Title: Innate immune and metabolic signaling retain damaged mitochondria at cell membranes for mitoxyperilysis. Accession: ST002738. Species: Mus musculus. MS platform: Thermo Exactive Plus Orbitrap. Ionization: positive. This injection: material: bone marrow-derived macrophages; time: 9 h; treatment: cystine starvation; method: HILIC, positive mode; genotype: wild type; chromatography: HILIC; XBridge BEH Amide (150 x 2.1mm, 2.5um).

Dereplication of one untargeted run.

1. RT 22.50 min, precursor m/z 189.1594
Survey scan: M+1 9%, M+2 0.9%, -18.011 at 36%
60.0810; 43 "C3H10N+" / 70.0652; 9 "C4H8N+" / 74.0712; 7 / 84.0807; 100 "C5H10N+" /
116.0706; 10 "C5H10NO2+" / 130.0863; 95 "C6H12NO2+" / 144.1131; 14 / 144.1382; 5 "C8H18NO+" /
172.1080; 4 / 189.1597; 44 "precursor"
Call: Ion formula C9H21N2O2+; adduct and structure open. Likely class: Carboxylic acids and derivatives. Confidence 1.00.

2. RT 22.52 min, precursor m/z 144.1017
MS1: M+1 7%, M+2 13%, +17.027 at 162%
72.0808; 4 "C4H10N+" / 84.0443; 2 / 84.0807; 85 "C5H10N+" / 85.0647; 5 "C5H9O+" /
144.1019; 100 "precursor"
Call: Ion formula C7H14NO2+; adduct and structure open. Confidence 0.97.

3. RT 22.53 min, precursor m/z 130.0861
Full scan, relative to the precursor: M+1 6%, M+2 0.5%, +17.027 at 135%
60.0559; 3 / 70.0652; 18 "C4H8N+" / 71.0492; 5 "C4H7O+" / 84.0807; 100 "C5H10N+" /
112.0869; 4 / 130.0863; 50 "precursor"
Call: Ion formula C6H12NO2+; adduct and structure open. Likely class: Carboxylic acids and derivatives. May be an in-source fragment. Confidence 1.00.

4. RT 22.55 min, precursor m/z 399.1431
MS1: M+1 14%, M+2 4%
56.0498; 13 "C3H6N+" / 61.0108; 5 "C2H5S+" / 69.0335; 3 "C4H5O+" / 74.0236; 4 "C2H4NO2+" /
74.0600; 8 "C3H8NO+" / 75.0263; 2 "C3H7S+" / 84.0444; 3 "C4H6NO+" / 97.0284; 85 "C5H5O2+" /
102.0549; 53 "C4H8NO2+" / 136.0618; 100 "C5H6N5+ protonated adenine" / 145.0317; 5 "C6H9O2S+" / 163.0423; 2 "C6H11O3S+" /
250.0931; 88 "C10H12N5O3+ (*CC1OC(n2cnc3c(N)ncnc32)C(O)C1O)" / 298.0962; 3 "C11H16N5O3S+"
Call: Neutral formula C15H22N6O5S ([M+H]+); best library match S-adenosyl-L-methionine, SMILES C[S+](CCC(N)C(=O)[O-])CC1OC(n2cnc3c(N)ncnc32)C(O)C1O. (Nucleosides, nucleotides, and analogues > 5-deoxyribonucleosides)

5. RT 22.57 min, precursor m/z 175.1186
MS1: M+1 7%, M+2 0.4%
60.0559; 73 / 70.0652; 100 "C4H8N+" / 72.0808; 7 "C4H10N+" / 112.0868; 9 "C5H10N3+" /
114.1026; 3 "C5H12N3+" / 115.0865; 3 "C5H11N2O+" / 116.0706; 72 "C5H10NO2+ (*CCCC(N)C(=O)O)" / 130.0975; 26 "C5H12N3O+" /
157.1083; 3 "C6H13N4O+" / 158.0924; 21 "C6H12N3O2+" / 175.1189; 72 "precursor"
Call: Arginine, C6H14N4O2, [M+H]+, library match (level 2). SMILES N=C(N)NCCCC(N)C(=O)O

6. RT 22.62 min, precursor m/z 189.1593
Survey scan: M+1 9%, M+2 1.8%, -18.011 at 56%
60.0810; 45 "C3H10N+" / 70.0652; 7 "C4H8N+" / 74.0712; 4 / 84.0808; 100 "C5H10N+" /
116.0706; 7 "C5H10NO2+" / 130.0863; 93 "C6H12NO2+" / 144.1131; 10 / 144.1383; 4 "C8H18NO+" /
172.1080; 3 / 189.1597; 43 "precursor"
Call: Ion formula C9H21N2O2+; adduct and structure open. Likely class: Carboxylic acids and derivatives. Confidence 1.00.

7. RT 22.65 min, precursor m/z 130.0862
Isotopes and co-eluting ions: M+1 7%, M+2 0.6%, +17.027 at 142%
60.0558; 4 / 70.0652; 35 "C4H8N+" / 71.0492; 8 "C4H7O+" / 84.0807; 100 "C5H10N+" /
112.0869; 6 / 130.0863; 52 "precursor"
Call: Ion formula C6H12NO2+; adduct and structure open. Likely class: Carboxylic acids and derivatives. May be an in-source fragment. Confidence 1.00.

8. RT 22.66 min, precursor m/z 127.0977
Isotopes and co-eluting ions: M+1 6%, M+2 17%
57.9350; 3 / 68.0496; 8 "C4H6N+" / 81.0699; 3 / 85.0760; 100 "C4H9N2+" /
110.0712; 47 "C5H8N3+" / 116.9718; 3 / 127.0978; 79 "precursor"
Call: C5H11N4+; most likely C5H10N4 as [M+H]+. No structure assigned. Likely class: Organonitrogen compounds. Confidence 0.87.
Ranked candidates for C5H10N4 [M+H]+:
2-(3-cyanopropyl)guanidine, N#CCCCN=C(N)N: 0.49
5,6-dihydro-1H-pyridazine-2-carboximidamide, N=C(N)N1C=CCCN1: 0.04
something else: 0.47

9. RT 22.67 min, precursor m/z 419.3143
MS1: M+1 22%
57.0701; 47 "C4H9+" / 71.0855; 100 "C5H11+" / 85.1011; 50 "C6H13+" / 149.0233; 94 "C8H5O3+"
Call: Precursor ion composition C26H43O4+; no structure assigned.

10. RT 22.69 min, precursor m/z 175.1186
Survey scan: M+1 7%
60.0559; 69 / 70.0652; 100 "C4H8N+" / 72.0808; 7 "C4H10N+" / 112.0869; 9 "C5H10N3+" /
114.1025; 3 "C5H12N3+" / 116.0706; 71 "C5H10NO2+ (*CCCC(N)C(=O)O)" / 130.0975; 27 "C5H12N3O+" / 157.1084; 3 "C6H13N4O+" /
158.0924; 20 "C6H12N3O2+" / 175.1189; 72 "precursor"
Call: Level 2: Arginine | C6H14N4O2 | [M+H]+ | C(CCC(N)C(=O)O)NC(=N)N

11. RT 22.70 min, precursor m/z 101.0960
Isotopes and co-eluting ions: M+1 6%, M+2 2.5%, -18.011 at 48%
53.0025; 7 / 55.0545; 27 "C4H7+" / 57.0702; 100 "C4H9+" / 59.0494; 5 "C3H7O+" /
59.0606; 10 / 60.0446; 3 / 84.0808; 8
Call: C6H13O+; most likely C6H12O as [M+H]+. No structure assigned. Likely class: Organooxygen compounds. Confidence 0.91.
Ranked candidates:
n-Butyl vinyl ether, C=COCCCC as [M+H]+: 0.16
2-Butoxyethanol, CCCCOCCO as [M+H-H2O]+: 0.04
1-ethenoxy-2-methylpropane, C=COCC(C)C as [M+H]+: 0.04
3-methylpentanal, CCC(C)CC=O as [M+H]+: 0.03
3,3-Dimethylbutyraldehyde, CC(C)(C)CC=O as [M+H]+: 0.03
something else: 0.70

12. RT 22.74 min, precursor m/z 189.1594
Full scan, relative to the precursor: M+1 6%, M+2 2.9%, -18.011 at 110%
60.0810; 45 "C3H10N+" / 70.0651; 5 "C4H8N+" / 74.0713; 3 / 84.0807; 100 "C5H10N+" /
116.0705; 4 "C5H10NO2+" / 130.0862; 95 "C6H12NO2+" / 144.1131; 9 / 144.1383; 4 "C8H18NO+" /
172.1077; 2 / 189.1596; 43 "precursor"
Call: Ion formula C9H21N2O2+; adduct and structure open. Likely class: Carboxylic acids and derivatives. Confidence 1.00.

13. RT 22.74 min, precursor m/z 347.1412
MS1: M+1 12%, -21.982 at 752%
143.0314; 3 "C4H8NaO4+" / 150.0525; 2 "C6H9NNaO2+" / 167.0790; 6 "C6H12N2NaO2+" / 168.0630; 20 "C6H11NNaO3+" /
183.1102; 2 "C7H16N2NaO2+" / 185.0419; 2 "C6H10NaO5+" / 185.0896; 18 "C6H14N2NaO3+" / 203.0525; 6 "C6H12NaO6+" /
209.0897; 2 "C8H14N2NaO3+" / 210.0733; 3 "C8H13NNaO4+" / 227.0999; 7 "C8H16N2NaO4+" / 284.1094; 1 "C11H19NNaO6+" /
302.1203; 5 "C11H21NNaO7+" / 303.1517; 1 / 329.1308; 1 "C12H22N2NaO7+" / 330.1152; 18 "C12H21NNaO8+" /
347.1417; 100 "precursor"
Call: C12H24N2NaO8+; most likely C12H24N2O8 as [M+Na]+. No structure assigned. Confidence 0.99.
Ranked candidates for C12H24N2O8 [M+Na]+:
5-(beta-galactosyloxy)-lysine, NCC(CCC(N)C(=O)O)OC1OC(CO)C(O)C(O)C1O: 0.21
NCC(O)CCC(NC1OC(CO)C(O)C(O)C1O)C(=O)O: 0.03
something else: 0.76

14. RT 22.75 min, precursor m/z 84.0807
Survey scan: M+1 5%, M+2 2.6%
55.0545; 2 "C4H7+" / 56.0498; 17 "C3H6N+" / 67.0543; 2 "C5H7+" / 69.0574; 1 /
82.0651; 1 / 84.0807; 100 "precursor"
Call: Ion formula C5H10N+; adduct and structure open. Confidence 1.00.

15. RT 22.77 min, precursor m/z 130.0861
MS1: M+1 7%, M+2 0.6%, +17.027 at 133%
60.0558; 6 / 70.0652; 47 "C4H8N+" / 71.0491; 11 "C4H7O+" / 84.0807; 100 "C5H10N+" /
89.0596; 2 / 112.0868; 10 / 130.0863; 51 "precursor"
Call: Ion formula C6H12NO2+; adduct and structure open. Likely class: Carboxylic acids and derivatives. May be an in-source fragment. Confidence 1.00.

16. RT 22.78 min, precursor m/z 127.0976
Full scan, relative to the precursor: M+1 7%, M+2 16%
57.9350; 3 / 68.0496; 10 "C4H6N+" / 81.0699; 4 / 84.0807; 2 /
85.0760; 100 "C4H9N2+" / 110.0712; 48 "C5H8N3+" / 116.9720; 3 / 127.0978; 82 "precursor"
Call: C5H11N4+; most likely C5H10N4 as [M+H]+. No structure assigned. Confidence 0.87.
Ranked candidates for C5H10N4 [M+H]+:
2-(3-cyanopropyl)guanidine, N#CCCCN=C(N)N: 0.49
5,6-dihydro-1H-pyridazine-2-carboximidamide, N=C(N)N1C=CCCN1: 0.04
something else: 0.47

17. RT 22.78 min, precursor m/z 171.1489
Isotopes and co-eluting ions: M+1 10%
55.0545; 5 "C4H7+" / 72.0444; 57 "C3H6NO+" / 83.0855; 17 "C6H11+" / 89.0709; 86 "C3H9N2O+" /
171.1491; 100 "precursor"
Call: C9H19N2O+; most likely C9H18N2O as [M+H]+. No structure assigned. Confidence 0.91.
Ranked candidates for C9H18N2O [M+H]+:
3-Cyclohexyl-1,1-dimethylurea, CN(C)C(=O)NC1CCCCC1: 0.28
something else: 0.72

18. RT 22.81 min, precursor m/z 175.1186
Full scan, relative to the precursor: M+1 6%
60.0558; 71 / 70.0652; 100 "C4H8N+" / 72.0808; 8 "C4H10N+" / 112.0868; 8 "C5H10N3+" /
115.0865; 2 "C5H11N2O+" / 116.0706; 73 "C5H10NO2+ (*CCCC(N)C(=O)O)" / 130.0975; 28 "C5H12N3O+" / 157.1084; 3 "C6H13N4O+" /
158.0924; 21 "C6H12N3O2+" / 175.1189; 74 "precursor"
Call: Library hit: Arginine; C6H14N4O2; [M+H]+; N=C(N)NCCCC(N)C(=O)O.
